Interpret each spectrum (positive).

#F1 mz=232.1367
strong (>30%): 215.110 [C11H19O2S+ (NH3 lost)] 169.105 [C10H17S+ (CH5NO2 lost)]
medium (5-30%): 135.117 [C10H15+ (CH7NO2S lost)] 127.058 [C7H11S+ (C4H11NO2 lost)] 113.042 [C6H9S+ (C5H13NO2 lost)] 93.070 [C7H9+ (C4H13NO2S lost)]
weak (<5%): 232.136 [precursor] 187.115 186.131 [C10H20NS+ (CH2O2 lost)] 181.122 [C11H17O2+ (H5NS lost)] 139.075 107.086 [C8H11+ (C3H11NO2S lost)] 95.086 [C7H11+ (C4H11NO2S lost)] 81.070
Call: The ion is C11H22NO2S+. Confidence 0.99. It comes off at 5.0 min.

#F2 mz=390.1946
strong (>30%): 264.126 [C11H22NO4S+ (C7H10O2 lost)] 167.089 [C10H15S+]
medium (5-30%): 354.174 [C18H28NO4S+ (2 H2O lost)] 246.116 [C11H20NO3S+ (C7H12O3 lost)] 218.121 [C10H20NO2S+ (C8H12O4 lost)] 211.078 [C11H15O2S+ (C7H17NO4 lost)] 201.095 [C10H17O2S+ (C8H15NO4 lost)] 156.102 [C8H14NO2+] 144.102 [C7H14NO2+] 139.057 [C8H11S+] 111.080 [C7H11O+] 85.065 [C5H9O+]
weak (<5%): 228.105 [C11H18NO2S+ (C7H14O4 lost)] 145.086 [C7H13O3+]
Call: Tentative composition C18H32NO6S+. Confidence 0.57. It comes off at 5.4 min.

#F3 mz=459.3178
strong (>30%): 233.150 [C10H21N2O4+] 86.097 [C5H12N+]
medium (5-30%): 441.306 328.224 [C16H30N3O4+ (C6H13NO2 lost)] 227.176 [C12H23N2O2+] 215.140 [C10H19N2O3+] 199.181 [C11H23N2O+] 197.128 [C10H17N2O2+] 187.144 [C9H19N2O2+] 132.102 [C6H14NO2+] 129.102 [C6H13N2O+]
weak (<5%): 245.187 [C12H25N2O3+] 243.134 [C11H19N2O4+] 123.042
Call: C22H43N4O6+; most likely C22H42N4O6 as [M+H]+. No structure assigned. Confidence 0.97. It comes off at 5.1 min.

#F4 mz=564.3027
strong (>30%): 295.129 [C14H19N2O5+] 120.081 [C8H10N+] 86.097 [C5H12N+]
medium (5-30%): 564.309 [precursor] 417.250 389.255 [C21H33N4O3+ (C6H9NO5 lost)] 318.181 [C17H24N3O3+] 270.181 [C13H24N3O3+] 261.160 [C15H21N2O2+] 233.165 [C14H21N2O+] 225.160 [C12H21N2O2+] 157.097 [C7H13N2O2+] 148.060 [C5H10NO4+]
weak (<5%): 259.146
Call: C27H42N5O8+; most likely C27H41N5O8 as [M+H]+. No structure assigned. Likely class: Polypeptides. Confidence 1.00. It comes off at 5.1 min.

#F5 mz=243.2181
strong (>30%): 243.218 [precursor] 226.192 [C12H24N3O+ (NH3 lost)] 184.170 [C11H22NO+ (CH5N3 lost)]
medium (5-30%): 183.185 [C11H23N2+ (CH4N2O lost)] 123.080 [C8H11O+ (C4H16N4 lost)] 115.087 [C5H11N2O+ (C7H16N2 lost)] 114.103 [C5H12N3+ (C7H15NO lost)] 97.065 [C6H9O+ (C6H18N4 lost)] 95.086 [C7H11+ (C5H16N4O lost)]
weak (<5%): 207.101 197.011 165.092 150.846 109.101 [C8H13+ (C4H14N4O lost)]
Call: C12H27N4O+; most likely C12H26N4O as [M+H]+. No structure assigned. Confidence 0.96. It comes off at 4.8 min.

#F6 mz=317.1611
strong (>30%): 285.135 [C15H17N4O2+ (CH4O lost)] 158.093 [C6H12N3O2+ (C10H9NO lost)]
medium (5-30%): 215.082 [C12H11N2O2+ (C4H10N2O lost)] 160.076 [C10H10NO+ (C6H11N3O2 lost)] 143.069 86.097 [C5H12N+]
weak (<5%): 270.112 186.055 [C11H8NO2+ (C5H13N3O lost)] 156.045 143.118 142.062 128.046 120.066 87.100
Call: Level 4: C16H20N4O3 | [M+H]+. It comes off at 5.2 min.

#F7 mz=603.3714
strong (>30%): 373.208 [C16H29N4O6+] 345.214 [C15H29N4O5+] 260.125 [C10H18N3O5+] 242.114 [C10H16N3O4+] 185.092 [C8H13N2O3+] 143.118 [C7H15N2O+] 86.097 [C5H12N+]
medium (5-30%): 472.278 454.266 [C21H36N5O6+ (C6H15NO3 lost)] 231.170 [C11H23N2O3+] 203.102 [C8H15N2O4+] 198.087 [C8H12N3O3+] 175.108 [C7H15N2O3+] 171.113 [C8H15N2O2+]
Call: C27H51N6O9+; most likely C27H50N6O9 as [M+H]+. No structure assigned. Confidence 0.94. It comes off at 4.9 min.

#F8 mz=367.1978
strong (>30%): 367.199 [precursor] 156.077 [C6H10N3O2+] 110.071 [C5H8N3+]
medium (5-30%): 184.133 [C10H18NO2+ (C7H9N3O3 lost)]
weak (<5%): 349.188 [C17H25N4O4+ (H2O lost)] 265.129 221.140 207.161 166.061 120.081 [C8H10N+] 95.060 [C5H7N2+] 93.045 [C5H5N2+] 86.097 83.060 [C4H7N2+]
Call: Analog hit: FA 8:1 amide of histidine | [M+H]+ | delta +87.0320 | +C3H5NO2. Ion C17H27N4O5+, neutral C17H26N4O5. The link is tentative. It comes off at 4.9 min.

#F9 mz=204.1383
strong (>30%): 204.139 [precursor] 148.112 [C10H14N+ (C3H4O lost)] 93.057 [C6H7N+•]
medium (5-30%): 175.136 [C12H17N+•] 169.086 168.128 162.091 [C10H12NO+ (C3H6 lost)] 161.120 [C11H15N+•] 146.097 [C10H12N+ (C3H6O lost)] 134.096 [C9H12N+ (C4H6O lost)] 132.081 [C9H10N+ (C4H8O lost)] 109.065 [C7H9O+ (C6H9N lost)] 106.065 [C7H8N+ (C6H10O lost)] 92.049 [C6H6N+ (C7H12O lost)]
Call: The ion is C13H18NO+. Likely class: Pyridines and derivatives. Confidence 0.97. It comes off at 4.9 min.

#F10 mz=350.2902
strong (>30%): 350.290 [precursor] 332.280 [C18H38NO4+ (H2O lost)]
medium (5-30%): 314.269 [C18H36NO3+ (2 H2O lost)] 296.257 278.248 [C18H32NO+ (H8O4 lost)] 266.248 [C17H32NO+ (CH8O4 lost)] 252.232 [C16H30NO+ (C2H10O4 lost)] 121.101 [C9H13+] 109.101 [C8H13+] 95.086 [C7H11+] 86.097 [C5H12N+] 81.070 [C6H9+]
weak (<5%): 97.065 [C6H9O+] 93.070 [C7H9+]
Call: C18H40NO5+; most likely C18H39NO5 as [M+H]+. No structure assigned. Confidence 0.96. It comes off at 5.2 min.

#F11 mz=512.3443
strong (>30%): 284.197 [C14H26N3O3+] 171.113 [C8H15N2O2+] 143.118 [C7H15N2O+] 116.071 [C5H10NO2+] 86.097 [C5H12N+]
medium (5-30%): 397.281 [C20H37N4O4+ (C5H9NO2 lost)] 369.286 [C19H37N4O3+ (C6H9NO3 lost)] 239.176 [C13H23N2O2+] 229.155 [C11H21N2O3+] 227.176 [C12H23N2O2+] 199.181 [C11H23N2O+]
weak (<5%): 354.239 298.212 211.180
Call: C25H46N5O6+; most likely C25H45N5O6 as [M+H]+. No structure assigned. Confidence 0.97. It comes off at 5.1 min.

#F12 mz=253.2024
strong (>30%): 253.202 [precursor]
medium (5-30%): 235.192 [C13H23N4+ (H2O lost)] 129.113 [C5H13N4+ (C8H12O lost)] 112.087 [C5H10N3+ (C8H15NO lost)] 84.056 [C3H6N3+ (C10H19NO lost)]
weak (<5%): 194.154 193.084 98.071 [C4H8N3+ (C9H17NO lost)]
Call: Tentative composition C13H25N4O+. Confidence 0.54. It comes off at 5.0 min.

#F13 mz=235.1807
strong (>30%): 122.096 [C8H12N+ (C6H11NO lost)] 105.070 [C8H9+ (C6H14N2O lost)] 86.097 [C5H12N+ (C9H11NO lost)]
medium (5-30%): 235.181 [precursor]
weak (<5%): 189.044 118.086 101.060 99.988
Call: C14H23N2O+; most likely C14H22N2O as [M+H]+. No structure assigned. Likely class: Carboxylic acids and derivatives. Confidence 0.99. It comes off at 5.3 min.

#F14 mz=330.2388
strong (>30%): 157.134 [C8H17N2O+ (C8H15NO3 lost)] 146.118 [C7H16NO2+ (C9H16N2O2 lost)] 86.097 [C5H12N+]
medium (5-30%): 185.128 [C9H17N2O2+ (C7H15NO2 lost)] 105.034 [C7H5O+]
weak (<5%): 217.155 [C10H21N2O3+ (C6H11NO lost)]
Call: C16H32N3O4+; most likely C16H31N3O4 as [M+H]+. No structure assigned. Likely class: Polypeptides. Confidence 0.99. It comes off at 5.1 min.

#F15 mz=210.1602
strong (>30%): 210.160 [precursor] 168.138 [C10H18NO+ (CH2N2 lost)]
medium (5-30%): 150.128 [C10H16N+ (CH4N2O lost)] 107.086 [C8H11+ (C3H9N3O lost)] 105.070 [C8H9+ (C3H11N3O lost)] 93.057
weak (<5%): 192.102 162.128 148.112 133.101 [C10H13+ (CH7N3O lost)] 106.065 94.065 92.050 91.054
Call: C11H20N3O+; most likely C11H19N3O as [M+H]+. No structure assigned. Confidence 0.87. It comes off at 4.8 min.

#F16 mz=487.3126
strong (>30%): 215.139 [C10H19N2O3+] 86.097 [C5H12N+]
medium (5-30%): 245.186 [C12H25N2O3+] 243.134 [C11H19N2O4+] 225.124 [C11H17N2O3+] 197.128 [C10H17N2O2+]
weak (<5%): 356.219 338.207 199.180 170.117 129.102 129.066 102.055 84.044 [C4H6NO+]
Call: C23H43N4O7+; most likely C23H42N4O7 as [M+H]+. No structure assigned. Confidence 0.98. It comes off at 5.1 min.

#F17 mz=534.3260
strong (>30%): 534.326 [precursor]
medium (5-30%): 437.274 [C20H38N4NaO5+ (C5H7NO lost)] 391.268 [C19H36N4NaO3+ (C6H9NO3 lost)] 324.189 [C14H27N3NaO4+] 278.184 [C13H25N3NaO2+]
weak (<5%): 506.332 [C24H45N5NaO5+ (CO lost)] 419.263 [C20H36N4NaO4+ (C5H9NO2 lost)] 323.206 [C14H28N4NaO3+] 306.179 [C14H25N3NaO3+] 305.194 [C14H26N4NaO2+] 251.138 211.105 [C8H16N2NaO3+] 154.084 [C6H13NNaO2+] 86.097 [C5H12N+]
Call: C25H45N5NaO6+; most likely C25H45N5O6 as [M+Na]+. No structure assigned. Confidence 0.99. It comes off at 5.1 min.

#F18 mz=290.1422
strong (>30%): 254.121 [C13H20NO2S+ (2 H2O lost)] 248.132 [C11H22NO3S+ (C2H2O lost)] 202.126 [C10H20NOS+ (C3H4O3 lost)] 169.105 [C10H17S+ (C3H7NO4 lost)] 167.089 [C10H15S+ (C3H9NO4 lost)]
medium (5-30%): 290.142 [precursor] 228.142 [C12H22NOS+ (CH2O3 lost)] 198.149 [C11H20NO2+ (C2H4O2S lost)] 184.116 [C10H18NS+ (C3H6O4 lost)] 157.105 [C9H17S+ (C4H7NO4 lost)] 135.117 [C10H15+ (C3H9NO4S lost)] 133.101 [C10H13+ (C3H11NO4S lost)] 127.058 [C7H11S+ (C6H13NO4 lost)] 93.070 [C7H9+ (C6H15NO4S lost)]
Call: C13H24NO4S+; most likely C13H23NO4S as [M+H]+. No structure assigned. Likely class: Carboxylic acids and derivatives. Confidence 0.82. It comes off at 4.9 min.

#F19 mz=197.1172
strong (>30%): 197.117 [precursor] 179.107 [C11H15O2+ (H2O lost)] 135.117 [C10H15+ (CH2O3 lost)]
medium (5-30%): 161.096 [C11H13O+ (2 H2O lost)] 151.112 [C10H15O+ (CH2O2 lost)] 137.096 [C9H13O+ (C2H4O2 lost)] 133.101 [C10H13+ (CH2O2 + H2O lost)] 109.101 [C8H13+ (C3H4O3 lost)] 107.086 [C8H11+ (C3H6O3 lost)] 105.070 [C8H9+ (C3H8O3 lost)] 93.070 [C7H9+ (C4H8O3 lost)]
weak (<5%): 139.075 123.080 [C8H11O+ (C3H6O2 lost)] 121.065 [C8H9O+ (C3H8O2 lost)]
Call: Level 2: Loliolide | C11H16O3 | [M+H]+ | C12(C)CC(O)CC(C)(C)C1=CC(=O)O2. Class: Organoheterocyclic compounds > Benzofurans. It comes off at 5.0 min.

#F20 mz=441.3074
strong (>30%): 229.155 [C11H21N2O3+] 213.160 [C11H21N2O2+] 185.165 [C10H21N2O+] 116.071 [C5H10NO2+] 86.097 [C5H12N+]
medium (5-30%): 326.244 [C17H32N3O3+ (C5H9NO2 lost)]
weak (<5%): 281.222 [C16H29N2O2+ (C6H12N2O3 lost)] 227.176 199.181
Call: C22H41N4O5+; most likely C22H40N4O5 as [M+H]+. No structure assigned. Confidence 0.99. It comes off at 4.9 min.

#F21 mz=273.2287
strong (>30%): 273.229 [precursor]
medium (5-30%): 255.218 [C13H27N4O+ (H2O lost)] 239.176 196.170 [C12H22NO+ (CH7N3O lost)] 113.071 [C5H9N2O+ (C8H20N2O lost)] 112.087 [C5H10N3+ (C8H19NO2 lost)]
weak (<5%): 256.202 [C13H26N3O2+ (NH3 lost)] 241.108 214.180 [C12H24NO2+ (CH5N3 lost)] 213.196 [C12H25N2O+ (CH4N2O lost)] 184.169 [C11H22NO+ (C2H7N3O lost)] 130.098 [C5H12N3O+ (C8H17NO lost)] 129.114 [C5H13N4+ (C8H16O2 lost)] 86.096 [C5H12N+ (C8H17N3O2 lost)]
Call: The ion is C13H29N4O2+. Confidence 0.99. It comes off at 4.8 min.

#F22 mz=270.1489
strong (>30%): 270.149 [precursor] 134.096 [C9H12N+ (C8H8O2 lost)] 105.070 [C8H9+ (C9H11NO2 lost)]
weak (<5%): 261.190 228.174 117.070 103.054 93.057 92.050
Call: C17H20NO2+; most likely C17H19NO2 as [M+H]+. No structure assigned. Confidence 0.99. It comes off at 5.4 min.
Candidates for C17H19NO2 [M+H]+, with the chance of each: 0.26 4-[2-(3-phenylprop-2-enylamino)ethyl]benzene-1,2-diol, Oc1ccc(CCNCC=Cc2ccccc2)cc1O; 0.08 3-phenyl-2-(2-phenylethylamino)propanoic acid, O=C(O)C(Cc1ccccc1)NCCc1ccccc1; 0.07 2-phenyl-3-(2-phenylethylamino)propanoic acid, O=C(O)C(CNCCc1ccccc1)c1ccccc1; 0.59 something else

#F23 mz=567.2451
strong (>30%): 567.243 [precursor] 539.251 [C28H35N4O7+ (CO lost)] 454.161 [C23H24N3O7+ (C6H11NO lost)] 426.166 [C22H24N3O6+ (C7H11NO2 lost)] 411.192 [C23H27N2O5+ (C6H8N2O3 lost)] 408.156 [C22H22N3O5+ (C7H13NO3 lost)] 380.161 [C21H22N3O4+ (C8H13NO4 lost)] 86.097 [C5H12N+]
medium (5-30%): 456.213 [C24H30N3O6+ (C5H5NO2 lost)] 371.124 [C19H19N2O6+ (C10H16N2O2 lost)] 363.135 [C21H19N2O4+] 335.140 [C20H19N2O3+] 315.134 [C17H19N2O4+] 269.129 [C16H17N2O2+]
Call: C29H35N4O8+; most likely C29H34N4O8 as [M+H]+. No structure assigned. Confidence 0.97. It comes off at 4.8 min.

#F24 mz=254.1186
strong (>30%): 254.118 [precursor]
medium (5-30%): 237.093 [C11H18NaO2S+ (NH3 lost)] 136.039
weak (<5%): 247.793 245.040 194.028 171.010 154.995 134.976 119.016 [C4H7O2S+ (C7H14NNa lost)] 112.087 86.990 [C3H3OS+ (C8H18NNaO lost)]
Call: The ion is C11H21NNaO2S+. Likely class: Carboxylic acids and derivatives. Another ion of the same compound would help confirm this. Confidence 0.97. It comes off at 5.0 min.

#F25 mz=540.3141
strong (>30%): 540.313 [precursor]
medium (5-30%): 443.261 [C19H35N6O6+ (C5H7NO lost)] 425.251 [C19H33N6O5+ (C5H9NO2 lost)] 212.128 [C11H18NO3+] 197.103 [C8H13N4O2+] 184.133 [C10H18NO2+] 172.108 [C7H14N3O2+] 140.082 [C6H10N3O+] 116.071 [C5H10NO2+] 115.087 [C5H11N2O+] 112.087 [C5H10N3+]
weak (<5%): 397.254 269.150 [C13H21N2O4+] 255.145 [C11H19N4O3+]
Call: C24H42N7O7+; most likely C24H41N7O7 as [M+H]+. No structure assigned. Confidence 0.96. It comes off at 5.4 min.

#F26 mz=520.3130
strong (>30%): 227.175 [C12H23N2O2+] 219.113 [C12H15N2O2+] 199.181 [C11H23N2O+] 191.118 [C11H15N2O+] 120.081 [C8H10N+] 86.097 [C5H12N+]
medium (5-30%): 520.312 [precursor] 374.244 [C21H32N3O3+ (C5H10N2O3 lost)] 329.224 294.145 [C14H20N3O4+] 147.076 [C5H11N2O3+]
weak (<5%): 445.283 332.200 233.164
Call: C26H42N5O6+; most likely C26H41N5O6 as [M+H]+. No structure assigned. Likely class: Polypeptides. Confidence 0.99. It comes off at 4.9 min.

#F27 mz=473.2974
strong (>30%): 243.134 [C11H19N2O4+] 86.097 [C5H12N+]
medium (5-30%): 342.202 [C16H28N3O5+ (C6H13NO2 lost)] 231.170 [C11H23N2O3+] 229.118 [C10H17N2O4+] 215.139 [C10H19N2O3+] 201.124 [C9H17N2O3+] 197.129 [C10H17N2O2+] 185.165 [C10H21N2O+] 132.102 [C6H14NO2+] 129.102 [C6H13N2O+] 120.081 [C8H10N+] 102.055 [C4H8NO2+] 84.081 [C5H10N+]
Call: C22H41N4O7+; most likely C22H40N4O7 as [M+H]+. No structure assigned. Confidence 0.95. It comes off at 4.8 min.

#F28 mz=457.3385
strong (>30%): 213.161 [C11H21N2O2+] 185.165 [C10H21N2O+] 86.097 [C5H12N+]
medium (5-30%): 245.186 [C12H25N2O3+] 227.175 [C12H23N2O2+] 199.180 [C11H23N2O+] 123.042 84.081 [C5H10N+]
weak (<5%): 326.241 237.108 132.102 120.081 [C8H10N+] 120.044 84.109
Call: C23H45N4O5+; most likely C23H44N4O5 as [M+H]+. No structure assigned. Confidence 0.97. It comes off at 5.4 min.

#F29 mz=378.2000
strong (>30%): 378.200 [precursor]
medium (5-30%): 265.116 [C11H18N2NaO4+ (C6H11NO lost)] 247.105 [C11H16N2NaO3+ (C6H13NO2 lost)] 219.149 [C13H19N2O+ (C4H10NNaO4 lost)] 219.111 [C10H16N2NaO2+ (C7H13NO3 lost)] 154.084 [C6H13NNaO2+] 120.081 [C8H10N+] 86.097 [C5H12N+]
weak (<5%): 351.112 343.105 187.026 116.070 [C5H10NO2+] 97.065 [C6H9O+] 84.082 [C5H10N+]
Call: C17H29N3NaO5+; most likely C17H29N3O5 as [M+Na]+. No structure assigned. Confidence 0.92. It comes off at 5.2 min.
Candidates for C17H29N3O5 [M+Na]+, with the chance of each: 0.05 CC(C)CC(NC(=O)C(CC(C)C)NC(=O)C1CCC(=O)N1)C(=O)O (in silico); 0.04 CCC(C)C(NC(=O)C1CCC(=O)N1)C(=O)NC(CC(C)C)C(=O)O (in silico); 0.03 CCC(C)C(NC(=O)C(NC(=O)C1CCC(=O)N1)C(C)CC)C(=O)O (in silico); 0.03 CCC(C)C(NC(=O)C(CC(C)C)NC(=O)C1CCC(=O)N1)C(=O)O (in silico); 0.85 something else

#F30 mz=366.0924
strong (>30%): 366.092 [precursor] 307.044 [C14H16BrN2O+ (CH5N3 lost)] 207.976 [C9H7BrN+ (C6H14N4O lost)]
medium (5-30%): 349.066 [C15H18BrN4O+ (NH3 lost)] 306.060 [C14H17BrN3+ (CH4N2O lost)] 264.997 [C11H10BrN2O+ (C4H11N3 lost)] 140.082 [C6H10N3O+] 115.086 [C5H11N2O+] 114.103 [C5H12N3+] 86.096 [C5H12N+]
weak (<5%): 229.238 184.201 98.059 [C5H8NO+] 97.065 [C6H9O+]
Call: C15H21BrN5O+; most likely C15H20BrN5O as [M+H]+. No structure assigned. Likely class: Indoles and derivatives. Confidence 0.99. It comes off at 5.3 min.
Candidates for C15H20BrN5O [M+H]+, with the chance of each: 0.20 N=C(N)NCCCCNC(=O)Cc1c[nH]c2cc(Br)ccc12 (in silico); 0.80 something else

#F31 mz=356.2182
strong (>30%): 197.129 [C10H17N2O2+ (C7H13NO3 lost)] 132.102 [C6H14NO2+] 86.097 [C5H12N+]
medium (5-30%): 225.124 [C11H17N2O3+ (C6H13NO2 lost)] 84.045 [C4H6NO+]
weak (<5%): 152.107 141.066 129.066
Call: The ion is C17H30N3O5+. Confidence 1.00. It comes off at 5.4 min.

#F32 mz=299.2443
strong (>30%): 299.244 [precursor] 139.112 [C9H15O+ (C6H16N4O lost)]
medium (5-30%): 265.192 222.186 [C14H24NO+ (CH7N3O lost)] 121.101 [C9H13+ (C6H18N4O2 lost)] 84.081 [C5H10N+] 81.070 [C6H9+]
weak (<5%): 295.217 282.217 [C15H28N3O2+ (NH3 lost)] 239.212 [C14H27N2O+ (CH4N2O lost)] 127.086 [C6H11N2O+ (C9H20N2O lost)] 116.071 [C5H10NO2+ (C10H21N3 lost)] 111.117 [C8H15+ (C7H16N4O2 lost)] 93.070 [C7H9+]
Call: Best formula C15H30N4O2 as [M+H]+; not identified further. It comes off at 5.4 min.

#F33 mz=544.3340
strong (>30%): 300.156 [C13H22N3O5+] 86.097 [C5H12N+]
medium (5-30%): 385.246 [C18H33N4O5+ (C7H13NO3 lost)] 245.187 199.180 [C11H23N2O+] 187.071 [C7H11N2O4+] 159.076 [C6H11N2O3+] 141.066 [C6H9N2O2+] 129.102 [C6H13N2O+]
weak (<5%): 413.237 272.160 [C12H22N3O4+] 227.175 [C12H23N2O2+] 185.165 102.055
Call: C25H46N5O8+; most likely C25H45N5O8 as [M+H]+. No structure assigned. Likely class: Carboxylic acids and derivatives. Confidence 0.99. It comes off at 5.1 min.

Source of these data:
Source given for the study: Coral
Mass spectrometer: Q Exactive
Dataset: Coral Organelles
